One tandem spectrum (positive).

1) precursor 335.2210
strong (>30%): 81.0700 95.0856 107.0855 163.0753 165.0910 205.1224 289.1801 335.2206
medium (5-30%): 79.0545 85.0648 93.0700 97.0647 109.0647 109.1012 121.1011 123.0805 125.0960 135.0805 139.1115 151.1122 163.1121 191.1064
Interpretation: C20H31O4+; most likely C20H30O4 as [M+H]+. No structure assigned. Estimated probability 0.93. It comes off at 349 s.
Candidates for C20H30O4 [M+H]+, with the chance of each: CCOC(=O)CCCCC(=O)c1cc(C(C)C)c(O)c(C(C)C)c1 12% | none of these 88%
Annotated peaks: 79.0545 C6H7+ | 81.0700 C6H9+ | 85.0648 C5H9O+ | 93.0700 C7H9+ | 95.0856 C7H11+ | 97.0647 C6H9O+ | 107.0855 C8H11+ | 109.0647 C7H9O+ | 109.1012 C8H13+ | 121.1011 C9H13+ | 125.0960 C8H13O+ | 135.0805 C9H11O+ | 139.1115 C9H15O+ (loss of C11H16O3) | 151.1122 C10H15O+ (loss of C10H16O3) | 163.0753 C10H11O2+ (loss of C10H20O2) | 163.1121 C11H15O+ (loss of C9H16O3) | 165.0910 C10H13O2+ (loss of C10H18O2) | 191.1064 C12H15O2+ (loss of C8H16O2) | 205.1224 C13H17O2+ (loss of C7H14O2) | 289.1801 C18H25O3+ (loss of C2H6O) | 335.2206 C20H31O4+ precursor

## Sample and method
Organism listed for the study: Homo sapiens
Instrument: Q Exactive
Study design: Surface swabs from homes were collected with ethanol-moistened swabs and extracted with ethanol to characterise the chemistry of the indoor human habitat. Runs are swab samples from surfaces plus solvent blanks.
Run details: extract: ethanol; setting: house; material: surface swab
Title: Homechem LCMS data
